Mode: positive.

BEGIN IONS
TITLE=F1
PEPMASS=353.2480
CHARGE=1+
81.0700 19 C6H9+
93.0699 10 C7H9+
95.0855 15 C7H11+
105.0699 14 C8H9+
107.0856 15 C8H11+
109.1013 9 C8H13+
119.0857 12 C9H11+
121.1014 13 C9H13+
125.0963 10 C8H13O+
131.0857 13 C10H11+
133.1014 15 C10H13+
145.1014 20 C11H13+
147.1170 15 C11H15+
157.1013 25 C12H13+
159.1169 33 C12H15+
161.1326 11 C12H17+
171.1170 10 C13H15+
173.1327 14 C13H17+
185.1328 11 C14H17+
197.1326 9 C15H17+
199.1484 12 C15H19+
211.1483 22 C16H19+
213.1641 11 C16H21+
299.2356 10 C21H31O+ (C3H2O lost)
335.2366 54 C24H31O+ (H2O lost)
336.2399 18
337.2515 10
353.2488 100 precursor
END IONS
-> The ion is C24H33O2+. Class: Steroids and steroid derivatives. May be an in-source fragment. Confidence 0.99. RT 4.3 min.

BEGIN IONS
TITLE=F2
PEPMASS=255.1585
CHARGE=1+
57.0703 8 C4H9+
81.0701 2
83.0864 2
93.0708 2
95.0855 6 C7H11+
107.0868 2
109.1013 15 C8H13+
111.0805 2
123.0554 2
123.1182 2
125.0963 4
135.0806 3
135.1169 2
137.0965 5 C9H13O+
139.0756 12 C8H11O2+
149.1326 11 C11H17+
150.1381 2
151.1483 10 C11H19+
153.0910 2
167.1432 7 C11H19O+ (C3H4O3 lost)
175.1481 3
191.1432 3
193.1596 4
195.1384 100 C12H19O2+ (C2H4O2 lost)
196.1417 17
223.1177 2
224.1281 4
233.1297 4
END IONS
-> The ion is C14H23O4+. Confidence 0.99. RT 4.3 min.

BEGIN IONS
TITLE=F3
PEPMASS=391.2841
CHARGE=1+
57.0703 8 C4H9+
71.0857 11 C5H11+
81.0699 15 C6H9+
95.0854 11 C7H11+
105.0698 19 C8H9+
107.0855 11 C8H11+
109.1011 8 C8H13+
119.0856 9 C9H11+
121.1012 9 C9H13+
131.0856 9 C10H11+
133.1013 19 C10H13+
135.1169 11 C10H15+
145.1012 15 C11H13+
147.1169 16 C11H15+
149.0233 71 C8H5O3+
159.1167 45 C12H15+
161.1323 18 C12H17+
167.0338 8 C8H7O4+
173.1324 11 C13H17+
199.1483 10 C15H19+
213.1638 11 C16H21+
319.2413 9 C24H31+ (H8O4 lost)
337.2518 20 C24H33O+ (3 H2O lost)
355.2628 100 C24H35O2+ (2 H2O lost)
356.2661 32
373.2733 43 C24H37O3+ (H2O lost)
374.2767 14
391.2840 8 precursor
END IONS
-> The ion is C24H39O4+. Class: Steroids and steroid derivatives. Confidence 1.00. RT 4.5 min.

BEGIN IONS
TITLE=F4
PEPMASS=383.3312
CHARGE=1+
69.0702 38 C5H9+
81.0700 81 C6H9+
83.0856 31 C6H11+
93.0699 33 C7H9+
95.0855 76 C7H11+
105.0699 32 C8H9+
107.0855 59 C8H11+
109.1012 78 C8H13+
113.0961 34 C7H13O+
119.0858 45 C9H11+
121.1027 46
123.1169 29 C9H15+
133.1013 43 C10H13+
135.1169 50 C10H15+
145.1030 43
147.1188 59
149.1326 34 C11H17+
159.1169 48 C12H15+
161.1325 52 C12H17+
173.1326 29 C13H17+
175.1483 28 C13H19+
185.1325 31 C14H17+
201.1640 30 C15H21+
215.1793 36 C16H23+
255.2145 29
365.3206 70 C27H41+ (H2O lost)
367.2993 45 C26H39O+ (CH4 lost)
383.3319 100 precursor
END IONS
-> The ion is C27H43O+. Class: Steroids and steroid derivatives. Confidence 0.98. RT 4.5 min.

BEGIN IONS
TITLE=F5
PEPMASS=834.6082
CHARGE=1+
107.0854 3
121.1012 2
133.1012 3
145.1012 3
147.1168 5 C11H15+
159.1166 5 C12H15+
161.1322 5 C12H17+
195.1380 2
199.1482 2
207.1379 3
211.1481 3
213.1637 4 C16H21+
223.1686 2
227.1433 2
231.1739 4
245.1532 4
247.1687 7 C16H23O2+
259.1685 2
261.1842 4 C17H25O2+
319.2413 3
337.2517 5 C24H33O+
355.2628 50 C24H35O2+
356.2661 14
373.2733 100 C24H37O3+
374.2767 28
375.2797 2
391.2837 5 C24H39O4+
426.3211 6 C24H44NO5+
END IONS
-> The ion is C48H84NO10+. Confidence 0.95. RT 4.3 min.

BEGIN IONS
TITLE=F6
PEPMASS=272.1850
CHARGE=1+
57.0708 5 C4H9+
60.0448 7
67.0546 4
69.0708 3
81.0701 4
85.0657 3
95.0855 6 C7H11+
109.1013 7 C8H13+
113.9638 12
121.1024 3
131.9747 7
139.0757 5 C8H11O2+
145.1029 3
149.1328 6 C11H17+
151.1483 4 C11H19+
159.1175 4
167.1451 3
193.1622 3
195.1383 100 C12H19O2+ (C2H7NO2 lost)
196.1416 16
214.1028 3
223.1205 4
224.1248 4
232.1232 5
255.1343 3
255.1587 60 C14H23O4+ (NH3 lost)
255.2158 3
256.1621 13
END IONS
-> Likely formula C14H22O4 ([M+NH4]+, ion C14H26NO4+). Confidence 0.95. RT 4.3 min.
Candidates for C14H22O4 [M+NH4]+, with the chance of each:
0.16 CCC1(C(C)C)OC(=O)C(=C(C)OC(C)=O)C1C
0.06 CC(C)(C)CC(C)(C)C1=CC(=O)OC1CC(=O)O
0.05 CCC1(CC)OC(=O)C(=C(C)OC(C)=O)C1(C)C
0.73 none of these

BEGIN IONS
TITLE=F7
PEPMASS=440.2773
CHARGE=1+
57.0704 2
60.0812 4 C3H10N+
67.0545 1
81.0700 4
86.0964 18 C5H12N+
95.0857 3
104.1070 89 C5H14NO+
105.1103 5
107.0857 2
109.1012 3
121.1013 2
123.1168 2
125.0000 6 C2H6O4P+
135.0802 2
135.1169 2
149.0962 10 C10H13O+
159.1167 4
161.1323 1
165.0912 1
184.0735 100 C5H15NO4P+
185.0769 5
195.1173 2
257.2111 3
301.1542 1
422.2672 6 C20H41NO6P+ (H2O lost)
423.2677 2
423.3268 1
440.2776 14 precursor
END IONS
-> Lipid: LPC 12:0 (C20H42NO7P, [M+H]+). RT 4.4 min.

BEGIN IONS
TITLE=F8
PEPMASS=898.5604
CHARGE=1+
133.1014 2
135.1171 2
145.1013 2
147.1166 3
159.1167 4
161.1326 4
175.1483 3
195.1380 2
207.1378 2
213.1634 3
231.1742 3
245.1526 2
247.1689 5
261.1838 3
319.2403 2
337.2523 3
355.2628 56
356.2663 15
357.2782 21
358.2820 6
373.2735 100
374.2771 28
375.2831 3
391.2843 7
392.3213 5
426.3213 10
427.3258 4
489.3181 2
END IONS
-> No confident match or formula. RT 4.4 min.

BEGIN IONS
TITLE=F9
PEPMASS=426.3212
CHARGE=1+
81.0699 5 C6H9+
95.0854 5 C7H11+
105.0698 5 C8H9+
107.0855 7 C8H11+
109.1012 4
119.0856 5 C9H11+
121.1012 5 C9H13+
133.1012 6 C10H13+
135.1168 4 C10H15+
145.1012 7 C11H13+
147.1168 8 C11H15+
159.1167 11 C12H15+
161.1323 10 C12H17+
173.1325 4 C13H17+
199.1481 5 C15H19+
207.1380 4
211.1481 4
213.1636 9 C16H21+
231.1743 4
245.1531 7
247.1689 7
261.1842 5
319.2408 5
337.2516 10 C24H33O+ (H11NO4 lost)
355.2628 100 C24H35O2+ (H9NO3 lost)
356.2661 31
373.2733 72 C24H37O3+ (2 H2O + NH3 lost)
374.2768 22
END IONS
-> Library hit: cholic acid; C24H40O5; [M+NH4]+; C1(C(C)CCC(=O)O)CCC2C3C(O)CC4CC(O)CCC4(C)C3CC(O)C12C. (Lipids and lipid-like molecules / Steroids and steroid derivatives). RT 4.4 min.

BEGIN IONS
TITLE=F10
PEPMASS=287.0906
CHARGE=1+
91.0540 1 C7H7+ benzyl/tropylium
107.0492 1 C7H7O+
119.0492 4 C8H7O+
123.0441 2 C7H7O2+
147.0441 53 C9H7O2+
148.0474 6
165.0545 1 C9H9O3+
167.0338 73 C8H7O4+
168.0372 8
185.0445 5
189.0548 1
193.0495 1
287.0905 100 precursor
END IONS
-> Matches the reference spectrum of Sakuranetin. Formula C16H14O5, ion [M+H]+, structure COc1cc(O)c2c(c1)OC(c1ccc(O)cc1)CC2=O. Belongs to Phenylpropanoids and polyketides > Flavonoids. RT 4.5 min.

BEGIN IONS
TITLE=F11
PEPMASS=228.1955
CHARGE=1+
55.0547 21 C4H7+
57.0706 5 C4H9+
67.0546 34 C5H7+
69.0701 21 C5H9+
71.0500 9 C4H7O+
81.0700 43 C6H9+
83.0856 42 C6H11+
93.0709 14 C7H9+
95.0855 100 C7H11+
96.0898 9
97.0658 10 C6H9O+
97.1013 31 C7H13+
105.0712 10
107.0868 13
109.1013 66 C8H13+
111.0804 18 C7H11O+
119.0856 20 C9H11+
123.1181 9
133.1029 19
135.1186 10
137.0979 11
147.1188 12
151.1499 15
175.1482 70 C13H19+ (2 H2O + NH3 lost)
176.1540 10
193.1615 21
211.1723 10
228.1994 15
END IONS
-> The ion is C13H26NO2+. Class: Fatty Acyls. Confidence 1.00. RT 4.2 min.

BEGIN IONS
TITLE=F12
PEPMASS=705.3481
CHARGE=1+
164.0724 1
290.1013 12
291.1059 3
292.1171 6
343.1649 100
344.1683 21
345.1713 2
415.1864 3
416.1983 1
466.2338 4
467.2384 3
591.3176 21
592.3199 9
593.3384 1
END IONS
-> Unassigned. RT 4.2 min.

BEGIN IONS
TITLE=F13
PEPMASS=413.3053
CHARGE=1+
81.0699 51 C6H9+
93.0698 32 C7H9+
95.0854 46 C7H11+
97.1012 42 C7H13+
105.0699 29 C8H9+
106.0651 35
107.0854 38 C8H11+
109.1012 42 C8H13+
119.0855 39 C9H11+
121.1026 35
123.0806 27 C8H11O+
133.1014 63 C10H13+
135.1168 22 C10H15+
145.1014 45 C11H13+
147.1169 40 C11H15+
157.1011 27 C12H13+
159.1168 56 C12H15+
161.1322 41 C12H17+
171.1164 22 C13H15+
173.1323 24 C13H17+
187.1510 21
199.1484 22 C15H19+
229.1582 40 C16H21O+
269.1896 25 C19H25O+
303.2313 27 C20H31O2+
395.2947 93 C27H39O2+ (H2O lost)
396.2992 23
413.3060 100 precursor
END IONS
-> The ion is C27H41O3+. Class: Steroids and steroid derivatives. Confidence 1.00. RT 4.3 min.

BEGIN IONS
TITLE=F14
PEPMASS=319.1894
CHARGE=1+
93.0698 5 C7H9+
95.0854 3
97.1012 4 C7H13+
107.0855 3
109.1013 4
121.1012 3
125.0963 6 C8H13O+
137.0962 4
149.0960 12 C10H13O+
165.0910 100 C10H13O2+
166.0943 11
175.1144 2
177.0909 9 C11H13O2+
189.0911 8 C12H13O2+
191.1065 5 C12H15O2+
199.1118 3
203.1068 24 C13H15O2+
204.1133 4
205.1226 4 C13H17O2+
255.1737 4
273.1527 4
273.1884 3
283.1684 20 C19H23O2+ (2 H2O lost)
284.1719 5
291.1581 3
301.1789 24 C19H25O3+ (H2O lost)
302.1821 7
319.1896 9 precursor
END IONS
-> The ion is C19H27O4+. Confidence 1.00. RT 4.4 min.

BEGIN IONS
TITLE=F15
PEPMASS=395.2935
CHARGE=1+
81.0700 65 C6H9+
93.0698 10 C7H9+
95.0855 17 C7H11+
97.1012 11 C7H13+
105.0699 12 C8H9+
107.0491 16 C7H7O+
107.0855 14 C8H11+
109.1012 13 C8H13+
119.0857 11 C9H11+
121.1013 9 C9H13+
131.0857 14 C10H11+
133.1013 9 C10H13+
135.1169 9 C10H15+
143.0857 11 C11H11+
145.1013 23 C11H13+
147.1170 9 C11H15+
157.1012 48 C12H13+
159.1166 18 C12H15+
165.0547 12
169.1011 9 C13H13+
171.1168 9 C13H15+
183.1170 9 C14H15+
185.1351 10
197.1326 12 C15H17+
211.1482 18 C16H19+
225.1633 9 C17H21+
253.1945 15 C19H25+
395.2944 100 precursor
END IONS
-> The ion is C27H39O2+. Class: Steroids and steroid derivatives. Confidence 1.00. RT 4.4 min.

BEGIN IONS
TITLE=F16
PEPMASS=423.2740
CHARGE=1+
81.0699 13 C6H9+
93.0698 25 C7H9+
95.0854 27 C7H11+
105.0698 11 C8H9+
107.0855 14 C8H11+
109.1012 8 C8H13+
119.0855 8 C9H11+
121.1012 12 C9H13+
131.0856 8 C10H11+
133.1012 11 C10H13+
135.1169 13 C10H15+
145.1012 17 C11H13+
147.1168 14 C11H15+
159.1166 13 C12H15+
161.1323 8 C12H17+
199.1482 8 C15H19+
305.2251 7 C23H29+
323.2362 13 C23H31O+
333.2205 7 C24H29O+ (H10O5 lost)
341.2470 28 C23H33O2+ (CH6O4 lost)
342.2505 8
351.2314 18 C24H31O2+ (H8O4 lost)
353.2467 7
369.2420 9 C24H33O3+ (3 H2O lost)
389.2682 9
405.2632 100 C24H37O5+ (H2O lost)
406.2667 31
423.2737 11 precursor
END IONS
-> Likely formula C24H38O6 ([M+H]+, ion C24H39O6+). Confidence 0.95. RT 4.3 min.

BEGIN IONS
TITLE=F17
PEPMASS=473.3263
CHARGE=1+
81.0700 21 C6H9+
95.0856 27 C7H11+
97.0649 100 C6H9O+
105.0699 17 C8H9+
107.0856 24 C8H11+
109.1013 18 C8H13+
119.0857 32 C9H11+
121.1014 29 C9H13+
133.1015 35 C10H13+
135.1171 20 C10H15+
145.1013 22 C11H13+
147.1171 24 C11H15+
149.0962 24 C10H13O+
157.1012 23 C12H13+
159.1169 69 C12H15+
161.1326 57 C12H17+
173.1327 50 C13H17+
175.1483 24 C13H19+
187.1483 18 C14H19+
199.1484 37 C15H19+
201.1642 19 C15H21+
213.1641 21 C16H21+
217.1591 24 C15H21O+
397.2739 50 C26H37O3+ (C3H8O2 lost)
437.3044 24 C29H41O3+ (2 H2O lost)
455.3163 54 C29H43O4+ (H2O lost)
456.3196 19
473.3276 25 precursor
END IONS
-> The ion is C29H45O5+. Confidence 1.00. RT 4.3 min.

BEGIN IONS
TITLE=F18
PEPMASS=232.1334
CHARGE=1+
108.0456 4
109.0527 11 C6H7NO+•
113.9641 6
137.0838 100 C8H11NO+•
138.0896 6
158.0985 3
159.0826 4
160.0774 4
162.0930 4
169.0909 6
174.1293 2
176.0731 4
176.1091 2
185.0853 2
186.0916 26 C12H12NO+ (C2H6O lost)
187.0975 4
188.1072 18 C12H14NO+ (C2H4O lost)
189.1159 4
190.1226 7 C12H16NO+ (C2H2O lost)
204.1386 13 C13H18NO+ (CO lost)
213.0946 2
214.1231 60 C14H16NO+ (H2O lost)
215.1080 2
215.1256 12
216.1030 8 C13H14NO2+ (CH4 lost)
216.1409 2
223.1198 2
232.1333 45 precursor
END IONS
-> Likely formula C14H17NO2 ([M+H]+, ion C14H18NO2+). Confidence 0.93. RT 4.3 min.
Candidates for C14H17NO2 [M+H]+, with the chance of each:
0.10 3-(4-ethoxyanilino)cyclohex-2-en-1-one, CCOc1ccc(NC2=CC(=O)CCC2)cc1
0.90 none of these

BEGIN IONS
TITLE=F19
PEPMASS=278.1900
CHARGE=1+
57.0706 6 C4H9+
67.0545 8 C5H7+
69.0701 7 C5H9+
81.0700 15 C6H9+
83.0863 6 C6H11+
84.0808 10 C5H10N+
85.0656 6
91.0542 40 C7H7+
93.0707 6 C7H9+
95.0854 12 C7H11+
105.0699 36 C8H9+
107.0854 7 C8H11+
109.1012 8 C8H13+
117.0699 27 C9H9+
121.1014 7 C9H13+
135.1184 5
149.0235 14
155.0855 9 C12H11+
191.0883 14
205.1012 7 C16H13+ (C4H11N lost)
207.1333 6
218.1089 9 C17H14+•
219.1432 5
233.1322 42 C18H17+ (C2H7N lost)
234.1348 10
259.1710 8
260.1761 7
278.1896 100 precursor
END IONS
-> The ion is C20H24N+. Class: Dibenzocycloheptenes. Confidence 1.00. RT 4.2 min.

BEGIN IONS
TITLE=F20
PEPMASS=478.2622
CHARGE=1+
97.0647 14
107.0855 9 C8H11+
119.0855 8 C9H11+
121.1012 9 C9H13+
126.0220 100 C2H8NO3S+
133.1012 9 C10H13+
145.1011 9 C11H13+
147.1168 11 C11H15+
157.1010 13 C12H13+
159.1166 14 C12H15+
161.0959 13 C11H13O+
163.1115 10 C11H15O+
171.1167 10 C13H15+
173.1324 10 C13H17+
175.1117 13 C12H15O+
175.1480 10 C13H19+
177.1274 14 C12H17O+
199.1482 16 C15H19+
208.0637 18 C7H14NO4S+
211.1480 11 C16H19+
217.1585 26
317.2256 11 C24H29+
335.2360 39 C24H31O+
336.2394 11
353.2470 49 C24H33O2+
354.2502 14
460.2513 12 C26H38NO4S+ (H2O lost)
478.2620 31 precursor
END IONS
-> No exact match. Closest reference: taurohyocholic acid, CC(CCC(=O)NCCS(=O)(=O)O)C1CCC2C3C(O)C(O)C4CC(O)CCC4(C)C3CCC12C ([M+H-2H2O]+ 480.2778), shifted by -2.0157 (-H2). Ion formula C26H40NO5S+. The scaffold is a hypothesis. RT 4.2 min.

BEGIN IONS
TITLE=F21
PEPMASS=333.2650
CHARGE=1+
57.0703 49 C4H9+
67.0544 52 C5H7+
69.0701 30 C5H9+
81.0699 79 C6H9+
85.0648 29 C5H9O+
85.1020 33 C6H13+
93.0708 22 C7H9+
95.0854 74 C7H11+
107.0866 22 C8H11+
109.1013 61 C8H13+
113.0973 20 C7H13O+
119.0868 20
121.1026 32
123.1167 28 C9H15+
127.1134 19
133.1010 25 C10H13+
135.1167 28 C10H15+
137.0600 24
147.1185 21
149.0960 55
149.1343 18
167.0726 18
179.0732 17
261.2247 17
279.2319 100 C18H31O2+ (3 H2O lost)
280.2349 24
297.2252 17
315.2370 22
END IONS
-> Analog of FA 18:1;O2; mass difference +18.0106, +H2O. Ion formula C18H37O5+. Reads as water added: a hydrated form, or a less dehydrated ion of the same compound. The link is tentative. RT 4.5 min.

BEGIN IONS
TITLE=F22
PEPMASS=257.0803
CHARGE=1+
79.0542 1
81.0699 1
83.0855 1
91.0541 2
95.0854 1
103.0541 4 C8H7+
105.0336 1
105.0698 2
107.0491 2 C7H7O+
111.0075 1
131.0492 40 C9H7O+
132.0525 4
151.0389 2 C8H7O3+
153.0181 54 C7H5O4+
154.0215 5
171.0287 3
173.0598 3 C11H9O2+ (C4H4O2 lost)
179.0336 2 C9H7O4+ from *C1CC(=O)c2c(O)cc(O)cc2O1
191.0703 2 C11H11O3+ (C4H2O lost)
215.0704 2 C13H11O3+ (C2H2O lost)
216.1266 1
225.1322 2
257.0803 100 precursor
END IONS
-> Pinocembrin, C15H12O4, [M+H]+, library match (level 2). SMILES c1cccc(C2CC(=O)c3c(O)cc(O)cc3O2)c1. Class: Phenylpropanoids and polyketides / Flavonoids. RT 4.5 min.

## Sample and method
Organism: Mus musculus
Mass spectrometer: Q-Exactive
Preparation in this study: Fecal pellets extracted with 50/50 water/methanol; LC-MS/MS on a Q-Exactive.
Run details: dose: 4 weeks; cage: 9; genotype: LDLR knockout; extract: 50/50 water/methanol; medium: high-fat diet; material: feces; latitude and longitude as deposited: 32.84 N, 117.26 W; treatment: intermittent hypoxia (IHH); setting: In chamber; time: collection 8
Title: Mouse Fecal Metabolites
